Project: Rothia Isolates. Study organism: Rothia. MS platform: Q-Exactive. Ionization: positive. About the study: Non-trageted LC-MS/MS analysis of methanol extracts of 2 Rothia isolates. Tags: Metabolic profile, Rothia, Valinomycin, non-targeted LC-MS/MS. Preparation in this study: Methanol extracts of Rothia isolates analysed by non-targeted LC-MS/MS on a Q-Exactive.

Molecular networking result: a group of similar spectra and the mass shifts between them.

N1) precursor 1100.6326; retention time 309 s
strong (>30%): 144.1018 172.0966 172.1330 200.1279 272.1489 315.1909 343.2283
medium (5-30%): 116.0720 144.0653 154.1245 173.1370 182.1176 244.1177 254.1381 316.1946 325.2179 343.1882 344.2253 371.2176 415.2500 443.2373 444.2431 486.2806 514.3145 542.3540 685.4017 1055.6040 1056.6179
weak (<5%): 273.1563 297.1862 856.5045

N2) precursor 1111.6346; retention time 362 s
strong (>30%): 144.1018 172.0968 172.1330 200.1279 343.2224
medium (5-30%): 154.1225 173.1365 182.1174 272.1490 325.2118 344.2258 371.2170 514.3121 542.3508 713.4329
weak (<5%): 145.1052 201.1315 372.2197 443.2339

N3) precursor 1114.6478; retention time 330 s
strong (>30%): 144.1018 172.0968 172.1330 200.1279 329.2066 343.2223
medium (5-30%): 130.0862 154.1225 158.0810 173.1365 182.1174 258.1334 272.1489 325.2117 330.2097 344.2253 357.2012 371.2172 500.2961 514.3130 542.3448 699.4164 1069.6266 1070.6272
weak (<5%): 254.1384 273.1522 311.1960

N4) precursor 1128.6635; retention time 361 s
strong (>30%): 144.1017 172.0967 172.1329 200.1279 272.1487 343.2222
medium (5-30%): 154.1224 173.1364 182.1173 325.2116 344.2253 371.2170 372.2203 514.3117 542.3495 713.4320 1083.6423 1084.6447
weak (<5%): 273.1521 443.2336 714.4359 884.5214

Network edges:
N2 to N4: +17.0288, +H3N
N1 to N4: +28.0309, +C2H4
N1 to N3: +14.0153, +CH2

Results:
N4: valinomycin, C54H90N6O18, [M+NH4]+, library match (level 2). SMILES CC1OC(=O)C(C(C)C)NC(=O)C(C(C)C)OC(=O)C(C(C)C)NC(=O)C(C)OC(=O)C(C(C)C)NC(=O)C(C(C)C)OC(=O)C(C(C)C)NC(=O)C(C)OC(=O)C(C(C)C)NC(=O)C(C(C)C)OC(=O)C(C(C)C)NC1=O
N2: Likely formula C54H90N6O18 ([M+H]+, ion C54H91N6O18+).
N1: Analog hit: valinomycin | CC1OC(=O)C(C(C)C)NC(=O)C(C(C)C)OC(=O)C(C(C)C)NC(=O)C(C)OC(=O)C(C(C)C)NC(=O)C(C(C)C)OC(=O)C(C(C)C)NC(=O)C(C)OC(=O)C(C(C)C)NC(=O)C(C(C)C)OC(=O)C(C(C)C)NC1=O | [M+NH4]+ | delta -28.0313 | -C2H4. So [M+NH4]+ of C52H86N6O18. The formula is firmer than the structure.
N3: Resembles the [M+NH4]+ spectrum of valinomycin (CC1OC(=O)C(C(C)C)NC(=O)C(C(C)C)OC(=O)C(C(C)C)NC(=O)C(C)OC(=O)C(C(C)C)NC(=O)C(C(C)C)OC(=O)C(C(C)C)NC(=O)C(C)OC(=O)C(C(C)C)NC(=O)C(C(C)C)OC(=O)C(C(C)C)NC1=O, m/z 1128.6650); the precursor differs by -CH2. That gives C53H88N6O18 ([M+NH4]+). Likely change: one CH2 fewer (demethylated form or lower homolog). Treat the relationship as a lead only.
